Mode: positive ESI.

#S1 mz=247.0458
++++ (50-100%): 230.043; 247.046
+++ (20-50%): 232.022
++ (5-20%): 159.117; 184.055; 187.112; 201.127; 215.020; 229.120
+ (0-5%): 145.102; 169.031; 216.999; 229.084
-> Likely formula C10H14O3S2 ([M+H]+, ion C10H15O3S2+). RT 6.6 min.
Assigned peaks: 247.046: precursor | 232.022: C9H12O3S2+• | 230.043: C10H14O2S2+• | 216.999: C8H9O3S2+ (loss of C2H6) | 215.020: C9H11O2S2+ (loss of CH4O) | 184.055: C9H12O2S+• | 169.031: C8H9O2S+ (loss of C2H6OS)

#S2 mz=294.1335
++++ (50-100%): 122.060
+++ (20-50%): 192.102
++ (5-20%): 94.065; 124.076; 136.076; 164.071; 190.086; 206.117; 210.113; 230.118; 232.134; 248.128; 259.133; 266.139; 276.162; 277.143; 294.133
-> The ion is C15H20NO5+. RT 6.6 min.
Assigned peaks: 294.133: precursor | 266.139: C14H20NO4+ (loss of CO) | 248.128: C14H18NO3+ (loss of CH2O2) | 232.134: C14H18NO2+ (loss of CH2O3) | 230.118: C14H16NO2+ (loss of CH2O2 + H2O) | 210.113: C11H16NO3+ (loss of C4H4O2) | 206.117: C12H16NO2+ (loss of C3H4O3) | 192.102: C11H14NO2+ | 190.086: C11H12NO2+ | 164.071: C9H10NO2+ | 136.076: C8H10NO+ | 124.076: C7H10NO+ | 122.060: C7H8NO+ | 94.065: C6H8N+

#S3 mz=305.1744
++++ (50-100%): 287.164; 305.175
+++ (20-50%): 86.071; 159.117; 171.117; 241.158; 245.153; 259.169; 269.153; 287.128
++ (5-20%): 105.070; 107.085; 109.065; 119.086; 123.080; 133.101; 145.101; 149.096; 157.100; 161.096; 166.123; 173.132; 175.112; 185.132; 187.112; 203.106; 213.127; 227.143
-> The ion is C18H25O4+. RT 6.4 min.
Assigned peaks: 305.175: precursor | 287.164: C18H23O3+ (loss of H2O) | 269.153: C18H21O2+ (loss of 2 H2O) | 259.169: C17H23O2+ (loss of CH2O2) | 245.153: C16H21O2+ (loss of C2H4O2) | 241.158: C17H21O+ (loss of CH2O2 + H2O) | 227.143: C16H19O+ (loss of C2H6O3) | 213.127: C15H17O+ (loss of C3H8O3) | 203.106: C13H15O2+ | 187.112: C13H15O+ | 185.132: C14H17+ | 175.112: C12H15O+ | 173.132: C13H17+ | 171.117: C13H15+ | 161.096: C11H13O+ | 159.117: C12H15+ | 149.096: C10H13O+ | 145.101: C11H13+ | 123.080: C8H11O+ | 119.086: C9H11+ | 109.065: C7H9O+ | 107.085: C8H11+ | 105.070: C8H9+

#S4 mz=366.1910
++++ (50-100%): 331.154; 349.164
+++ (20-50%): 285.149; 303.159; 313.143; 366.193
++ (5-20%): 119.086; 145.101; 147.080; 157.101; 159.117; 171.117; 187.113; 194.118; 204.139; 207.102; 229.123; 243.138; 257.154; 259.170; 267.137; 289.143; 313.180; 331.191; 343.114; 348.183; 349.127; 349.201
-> The ion is C19H28NO6+. RT 6.2 min.
Assigned peaks: 366.193: precursor | 349.164: C19H25O6+ (loss of NH3) | 331.154: C19H23O5+ (loss of H2O + NH3) | 313.143: C19H21O4+ (loss of 2 H2O + NH3) | 303.159: C18H23O4+ (loss of CH5NO2) | 289.143: C17H21O4+ (loss of C2H7NO2) | 285.149: C18H21O3+ (loss of CH7NO3) | 259.170: C17H23O2+ | 257.154: C17H21O2+ | 243.138: C16H19O2+ | 229.123: C15H17O2+ | 207.102: C12H15O3+ | 204.139: C13H18NO+ | 194.118: C11H16NO2+ | 171.117: C13H15+ | 159.117: C12H15+ | 157.101: C12H13+ | 147.080: C10H11O+ | 145.101: C11H13+ | 119.086: C9H11+

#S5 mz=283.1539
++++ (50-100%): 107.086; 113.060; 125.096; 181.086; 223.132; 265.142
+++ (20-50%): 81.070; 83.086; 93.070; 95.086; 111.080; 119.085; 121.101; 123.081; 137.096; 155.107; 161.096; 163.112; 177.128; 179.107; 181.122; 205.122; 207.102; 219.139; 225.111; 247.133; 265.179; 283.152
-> Likely formula C15H22O5 ([M+H]+, ion C15H23O5+). RT 6.6 min.
Assigned peaks: 283.152: precursor | 247.133: C15H19O3+ (loss of 2 H2O) | 225.111: C12H17O4+ (loss of C3H6O) | 223.132: C13H19O3+ (loss of C2H4O2) | 219.139: C14H19O2+ (loss of CH2O2 + H2O) | 207.102: C12H15O3+ (loss of C3H8O2) | 205.122: C13H17O2+ (loss of C2H6O3) | 181.122: C11H17O2+ | 181.086: C10H13O3+ | 179.107: C11H15O2+ | 177.128: C12H17O+ | 163.112: C11H15O+ | 161.096: C11H13O+ | 155.107: C9H15O2+ | 137.096: C9H13O+ | 125.096: C8H13O+ | 123.081: C8H11O+ | 119.085: C9H11+ | 113.060: C6H9O2+ | 111.080: C7H11O+ | 107.086: C8H11+ | 95.086: C7H11+ | 93.070: C7H9+ | 83.086: C6H11+ | 81.070: C6H9+

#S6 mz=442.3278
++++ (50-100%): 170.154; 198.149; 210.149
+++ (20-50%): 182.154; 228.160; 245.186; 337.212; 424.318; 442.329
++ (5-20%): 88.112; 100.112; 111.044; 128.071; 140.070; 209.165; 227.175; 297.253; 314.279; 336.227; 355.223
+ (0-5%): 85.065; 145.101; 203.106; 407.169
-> Likely formula C23H43N3O5 ([M+H]+, ion C23H44N3O5+). RT 6.4 min.
Assigned peaks: 442.329: precursor | 424.318: C23H42N3O4+ (loss of H2O) | 355.223: C18H31N2O5+ (loss of C5H13N) | 314.279: C17H36N3O2+ | 297.253: C17H33N2O2+ | 245.186: C12H25N2O3+ | 228.160: C12H22NO3+ | 227.175: C12H23N2O2+ | 210.149: C12H20NO2+ | 209.165: C12H21N2O+ | 203.106: C13H15O2+ | 198.149: C11H20NO2+ | 182.154: C11H20NO+ | 170.154: C10H20NO+ | 145.101: C11H13+ | 140.070: C7H10NO2+ | 128.071: C6H10NO2+ | 111.044: C6H7O2+ | 100.112: C6H14N+ | 88.112: C5H14N+ | 85.065: C5H9O+

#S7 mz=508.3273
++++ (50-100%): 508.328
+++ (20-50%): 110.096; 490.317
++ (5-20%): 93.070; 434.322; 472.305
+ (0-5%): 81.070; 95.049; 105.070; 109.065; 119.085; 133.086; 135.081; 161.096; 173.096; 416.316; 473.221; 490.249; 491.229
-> The ion is C28H46NO7+. RT 6.3 min.
Assigned peaks: 508.328: precursor | 490.317: C28H44NO6+ (loss of H2O) | 472.305: C28H42NO5+ (loss of 2 H2O) | 416.316: C26H42NO3+ (loss of C2H4O4) | 173.096: C12H13O+ | 161.096: C11H13O+ | 135.081: C9H11O+ | 119.085: C9H11+ | 110.096: C7H12N+ | 109.065: C7H9O+ | 105.070: C8H9+ | 95.049: C6H7O+ | 93.070: C7H9+ | 81.070: C6H9+

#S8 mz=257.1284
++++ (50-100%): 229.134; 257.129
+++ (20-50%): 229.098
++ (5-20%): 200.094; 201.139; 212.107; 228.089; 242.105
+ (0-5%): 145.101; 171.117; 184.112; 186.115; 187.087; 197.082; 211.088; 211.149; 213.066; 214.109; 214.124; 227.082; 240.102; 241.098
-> The ion is C15H17N2O2+. RT 6.4 min.
Assigned peaks: 257.129: precursor | 242.105: C14H14N2O2+• | 241.098: C14H13N2O2+ (loss of CH4) | 240.102: C15H14NO2+ (loss of NH3) | 229.134: C14H17N2O+ (loss of CO) | 228.089: C13H12N2O2+• | 227.082: C13H11N2O2+ (loss of C2H6) | 213.066: C12H9N2O2+ (loss of C3H8) | 212.107: C14H14NO+ (loss of CH3NO) | 211.088: C13H11N2O+ (loss of C2H6O) | 201.139: C13H17N2+ (loss of C2O2) | 200.094: C12H12N2O+• | 187.087: C11H11N2O+ (loss of C4H6O) | 184.112: C13H14N+ (loss of C2H3NO2) | 171.117: C13H15+ (loss of C2H2N2O2) | 145.101: C11H13+

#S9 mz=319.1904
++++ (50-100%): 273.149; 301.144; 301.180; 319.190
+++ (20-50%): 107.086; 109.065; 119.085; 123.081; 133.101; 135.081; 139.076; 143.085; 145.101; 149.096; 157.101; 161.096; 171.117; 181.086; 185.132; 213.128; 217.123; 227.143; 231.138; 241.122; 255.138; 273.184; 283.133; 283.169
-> The ion is C19H27O4+. RT 6.4 min.
Assigned peaks: 319.190: precursor | 301.180: C19H25O3+ (loss of H2O) | 283.169: C19H23O2+ (loss of 2 H2O) | 273.184: C18H25O2+ (loss of CH2O2) | 273.149: C17H21O3+ (loss of C2H6O) | 255.138: C17H19O2+ (loss of C2H8O2) | 241.122: C16H17O2+ (loss of C3H10O2) | 231.138: C15H19O2+ (loss of C4H8O2) | 227.143: C16H19O+ (loss of C3H8O3) | 217.123: C14H17O2+ | 213.128: C15H17O+ | 185.132: C14H17+ | 181.086: C10H13O3+ | 171.117: C13H15+ | 161.096: C11H13O+ | 157.101: C12H13+ | 149.096: C10H13O+ | 145.101: C11H13+ | 143.085: C11H11+ | 139.076: C8H11O2+ | 135.081: C9H11O+ | 123.081: C8H11O+ | 119.085: C9H11+ | 109.065: C7H9O+ | 107.086: C8H11+

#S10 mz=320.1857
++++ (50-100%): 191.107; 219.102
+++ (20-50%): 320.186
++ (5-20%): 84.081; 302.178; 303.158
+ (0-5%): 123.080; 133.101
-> The ion is C18H26NO4+. RT 6.2 min.
Assigned peaks: 320.186: precursor | 303.158: C18H23O4+ (loss of NH3) | 219.102: C13H15O3+ | 191.107: C12H15O2+ | 123.080: C8H11O+ | 84.081: C5H10N+

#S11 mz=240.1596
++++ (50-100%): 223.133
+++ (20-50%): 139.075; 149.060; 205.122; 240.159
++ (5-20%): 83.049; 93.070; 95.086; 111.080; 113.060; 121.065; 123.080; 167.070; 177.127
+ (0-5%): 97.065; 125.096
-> The ion is C13H22NO3+. RT 6.4 min.
Assigned peaks: 240.159: precursor | 223.133: C13H19O3+ (loss of NH3) | 205.122: C13H17O2+ (loss of H2O + NH3) | 177.127: C12H17O+ (loss of CH5NO2) | 167.070: C9H11O3+ (loss of C4H11N) | 139.075: C8H11O2+ | 125.096: C8H13O+ | 123.080: C8H11O+ | 121.065: C8H9O+ | 113.060: C6H9O2+ | 111.080: C7H11O+ | 97.065: C6H9O+ | 95.086: C7H11+ | 93.070: C7H9+ | 83.049: C5H7O+

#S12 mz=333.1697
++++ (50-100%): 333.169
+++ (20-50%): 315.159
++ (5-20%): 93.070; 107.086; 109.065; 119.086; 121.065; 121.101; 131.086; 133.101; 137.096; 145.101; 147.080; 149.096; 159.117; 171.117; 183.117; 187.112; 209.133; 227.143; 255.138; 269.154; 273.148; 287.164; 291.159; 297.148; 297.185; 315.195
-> The ion is C19H25O5+. RT 6.3 min.
Assigned peaks: 333.169: precursor | 315.159: C19H23O4+ (loss of H2O) | 297.148: C19H21O3+ (loss of 2 H2O) | 291.159: C17H23O4+ (loss of C2H2O) | 287.164: C18H23O3+ (loss of CH2O2) | 273.148: C17H21O3+ (loss of C2H4O2) | 269.154: C18H21O2+ (loss of CH2O2 + H2O) | 255.138: C17H19O2+ (loss of C2H6O3) | 227.143: C16H19O+ | 209.133: C16H17+ | 187.112: C13H15O+ | 183.117: C14H15+ | 171.117: C13H15+ | 159.117: C12H15+ | 149.096: C10H13O+ | 147.080: C10H11O+ | 145.101: C11H13+ | 137.096: C9H13O+ | 131.086: C10H11+ | 121.065: C8H9O+ | 119.086: C9H11+ | 109.065: C7H9O+ | 107.086: C8H11+ | 93.070: C7H9+

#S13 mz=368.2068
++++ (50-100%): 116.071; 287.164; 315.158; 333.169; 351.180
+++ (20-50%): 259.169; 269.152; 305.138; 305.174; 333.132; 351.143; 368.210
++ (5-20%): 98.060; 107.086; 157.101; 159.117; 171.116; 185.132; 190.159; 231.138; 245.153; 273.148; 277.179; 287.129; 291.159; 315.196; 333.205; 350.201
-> The ion is C19H30NO6+. RT 6.4 min.
Assigned peaks: 368.210: precursor | 351.180: C19H27O6+ (loss of NH3) | 333.169: C19H25O5+ (loss of H2O + NH3) | 315.158: C19H23O4+ (loss of 2 H2O + NH3) | 305.174: C18H25O4+ (loss of CH5NO2) | 305.138: C17H21O5+ (loss of C2H9NO) | 291.159: C17H23O4+ (loss of C2H7NO2) | 287.164: C18H23O3+ (loss of CH7NO3) | 287.129: C17H19O4+ (loss of C2H11NO2) | 277.179: C17H25O3+ (loss of C2H5NO3) | 273.148: C17H21O3+ (loss of C2H9NO3) | 259.169: C17H23O2+ | 245.153: C16H21O2+ | 231.138: C15H19O2+ | 190.159: C13H20N+ | 185.132: C14H17+ | 171.116: C13H15+ | 159.117: C12H15+ | 157.101: C12H13+ | 107.086: C8H11+

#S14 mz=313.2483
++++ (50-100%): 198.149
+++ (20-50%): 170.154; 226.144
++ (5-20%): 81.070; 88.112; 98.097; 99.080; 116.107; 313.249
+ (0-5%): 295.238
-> Likely formula C17H32N2O3 ([M+H]+, ion C17H33N2O3+). RT 6.5 min.
Candidates for C17H32N2O3 [M+H]+, with the chance of each: CCCCCNC(=O)CCCCC(=O)NCCCCCC=O (in silico), p=11% | other, p=89%
Assigned peaks: 313.249: precursor | 295.238: C17H31N2O2+ (loss of H2O) | 226.144: C12H20NO3+ (loss of C5H13N) | 198.149: C11H20NO2+ | 170.154: C10H20NO+ | 116.107: C6H14NO+ | 99.080: C6H11O+ | 98.097: C6H12N+ | 88.112: C5H14N+ | 81.070: C6H9+

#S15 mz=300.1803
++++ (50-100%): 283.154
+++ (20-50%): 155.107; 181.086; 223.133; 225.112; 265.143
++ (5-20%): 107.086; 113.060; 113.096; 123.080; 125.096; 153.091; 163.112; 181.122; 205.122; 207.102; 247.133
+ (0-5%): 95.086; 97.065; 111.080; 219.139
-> Likely formula C15H22O5 ([M+NH4]+, ion C15H26NO5+). RT 6.6 min.
Assigned peaks: 283.154: C15H23O5+ (loss of NH3) | 265.143: C15H21O4+ (loss of H2O + NH3) | 247.133: C15H19O3+ (loss of 2 H2O + NH3) | 225.112: C12H17O4+ (loss of C3H9NO) | 223.133: C13H19O3+ (loss of C2H7NO2) | 219.139: C14H19O2+ (loss of CH7NO3) | 207.102: C12H15O3+ (loss of C3H11NO2) | 205.122: C13H17O2+ (loss of C2H9NO3) | 181.122: C11H17O2+ | 181.086: C10H13O3+ | 163.112: C11H15O+ | 155.107: C9H15O2+ | 153.091: C9H13O2+ | 125.096: C8H13O+ | 123.080: C8H11O+ | 113.096: C7H13O+ | 113.060: C6H9O2+ | 111.080: C7H11O+ | 107.086: C8H11+ | 97.065: C6H9O+ | 95.086: C7H11+

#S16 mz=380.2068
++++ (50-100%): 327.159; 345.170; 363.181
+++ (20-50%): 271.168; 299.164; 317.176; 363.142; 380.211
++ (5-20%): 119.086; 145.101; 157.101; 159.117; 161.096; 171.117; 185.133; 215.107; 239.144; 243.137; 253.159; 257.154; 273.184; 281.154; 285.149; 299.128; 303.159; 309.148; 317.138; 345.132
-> The ion is C20H30NO6+. RT 6.5 min.
Assigned peaks: 380.211: precursor | 363.181: C20H27O6+ (loss of NH3) | 345.170: C20H25O5+ (loss of H2O + NH3) | 327.159: C20H23O4+ (loss of 2 H2O + NH3) | 317.176: C19H25O4+ (loss of CH5NO2) | 317.138: C18H21O5+ (loss of C2H9NO) | 309.148: C20H21O3+ (loss of H9NO3) | 303.159: C18H23O4+ (loss of C2H7NO2) | 299.164: C19H23O3+ (loss of CH7NO3) | 299.128: C18H19O4+ (loss of C2H11NO2) | 285.149: C18H21O3+ (loss of C2H9NO3) | 281.154: C19H21O2+ (loss of CH9NO4) | 271.168: C18H23O2+ | 257.154: C17H21O2+ | 253.159: C18H21O+ | 243.137: C16H19O2+ | 239.144: C17H19O+ | 215.107: C14H15O2+ | 185.133: C14H17+ | 171.117: C13H15+ | 161.096: C11H13O+ | 159.117: C12H15+ | 157.101: C12H13+ | 145.101: C11H13+ | 119.086: C9H11+

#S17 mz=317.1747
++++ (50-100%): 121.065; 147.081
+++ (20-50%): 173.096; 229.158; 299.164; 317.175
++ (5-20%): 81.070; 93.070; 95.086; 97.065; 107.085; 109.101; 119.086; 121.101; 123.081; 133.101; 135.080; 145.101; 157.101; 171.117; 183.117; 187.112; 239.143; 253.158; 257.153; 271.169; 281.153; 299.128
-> The ion is C19H25O4+. RT 6.6 min.
Assigned peaks: 317.175: precursor | 299.164: C19H23O3+ (loss of H2O) | 281.153: C19H21O2+ (loss of 2 H2O) | 271.169: C18H23O2+ (loss of CH2O2) | 257.153: C17H21O2+ (loss of C2H4O2) | 253.158: C18H21O+ (loss of CH2O2 + H2O) | 239.143: C17H19O+ (loss of C2H6O3) | 229.158: C16H21O+ (loss of C3H4O3) | 187.112: C13H15O+ | 183.117: C14H15+ | 173.096: C12H13O+ | 171.117: C13H15+ | 157.101: C12H13+ | 147.081: C10H11O+ | 145.101: C11H13+ | 135.080: C9H11O+ | 123.081: C8H11O+ | 121.065: C8H9O+ | 119.086: C9H11+ | 109.101: C8H13+ | 107.085: C8H11+ | 97.065: C6H9O+ | 95.086: C7H11+ | 93.070: C7H9+ | 81.070: C6H9+

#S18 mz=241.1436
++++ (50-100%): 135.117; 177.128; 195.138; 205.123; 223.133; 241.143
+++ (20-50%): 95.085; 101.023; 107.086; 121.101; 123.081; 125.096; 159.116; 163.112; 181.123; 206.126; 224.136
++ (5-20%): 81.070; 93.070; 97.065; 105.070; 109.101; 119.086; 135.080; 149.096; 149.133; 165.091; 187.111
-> The ion is C13H21O4+. RT 6.4 min.
Assigned peaks: 241.143: precursor | 223.133: C13H19O3+ (loss of H2O) | 205.123: C13H17O2+ (loss of 2 H2O) | 195.138: C12H19O2+ (loss of CH2O2) | 187.111: C13H15O+ (loss of 3 H2O) | 181.123: C11H17O2+ (loss of C2H4O2) | 177.128: C12H17O+ (loss of CH2O2 + H2O) | 165.091: C10H13O2+ (loss of C3H8O2) | 163.112: C11H15O+ (loss of C2H6O3) | 159.116: C12H15+ (loss of CH6O4) | 149.133: C11H17+ (loss of C2H4O4) | 149.096: C10H13O+ (loss of C3H8O3) | 135.117: C10H15+ | 135.080: C9H11O+ | 125.096: C8H13O+ | 123.081: C8H11O+ | 119.086: C9H11+ | 109.101: C8H13+ | 107.086: C8H11+ | 105.070: C8H9+ | 101.023: C4H5O3+ | 97.065: C6H9O+ | 95.085: C7H11+ | 93.070: C7H9+ | 81.070: C6H9+

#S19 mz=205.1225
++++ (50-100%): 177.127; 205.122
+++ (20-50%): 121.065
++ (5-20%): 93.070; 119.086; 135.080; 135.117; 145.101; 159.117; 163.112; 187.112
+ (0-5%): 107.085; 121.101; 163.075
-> The ion is C13H17O2+. RT 6.4 min.
Assigned peaks: 205.122: precursor | 187.112: C13H15O+ (loss of H2O) | 177.127: C12H17O+ (loss of CO) | 163.112: C11H15O+ (loss of C2H2O) | 163.075: C10H11O2+ (loss of C3H6) | 159.117: C12H15+ (loss of CH2O2) | 145.101: C11H13+ (loss of C2H4O2) | 135.117: C10H15+ (loss of C3H2O2) | 135.080: C9H11O+ (loss of C4H6O) | 121.065: C8H9O+ (loss of C5H8O) | 119.086: C9H11+ (loss of C4H6O2) | 107.085: C8H11+ (loss of C5H6O2) | 93.070: C7H9+

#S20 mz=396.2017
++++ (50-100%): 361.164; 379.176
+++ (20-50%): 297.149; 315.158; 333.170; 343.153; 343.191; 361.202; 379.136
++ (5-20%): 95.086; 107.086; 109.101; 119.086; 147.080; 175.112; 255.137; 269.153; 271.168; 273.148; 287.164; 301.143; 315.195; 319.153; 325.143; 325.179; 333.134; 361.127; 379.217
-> Likely formula C20H26O7 ([M+NH4]+, ion C20H30NO7+). RT 6.2 min.
Assigned peaks: 379.176: C20H27O7+ (loss of NH3) | 361.164: C20H25O6+ (loss of H2O + NH3) | 343.153: C20H23O5+ (loss of 2 H2O + NH3) | 333.170: C19H25O5+ (loss of CH5NO2) | 333.134: C18H21O6+ (loss of C2H9NO) | 325.143: C20H21O4+ (loss of H9NO3) | 319.153: C18H23O5+ (loss of C2H7NO2) | 315.158: C19H23O4+ (loss of CH7NO3) | 301.143: C18H21O4+ (loss of C2H9NO3) | 297.149: C19H21O3+ (loss of CH9NO4) | 287.164: C18H23O3+ | 273.148: C17H21O3+ | 271.168: C18H23O2+ | 269.153: C18H21O2+ | 255.137: C17H19O2+ | 175.112: C12H15O+ | 147.080: C10H11O+ | 119.086: C9H11+ | 109.101: C8H13+ | 107.086: C8H11+ | 95.086: C7H11+

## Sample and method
Source given for the study: environmental samples
Acquired on: Q Exactive
Extract: solid phase extraction (PPL), methanol
Material: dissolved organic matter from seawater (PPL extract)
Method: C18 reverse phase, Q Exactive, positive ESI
Data set: Lab ETNP 2017 and 2018
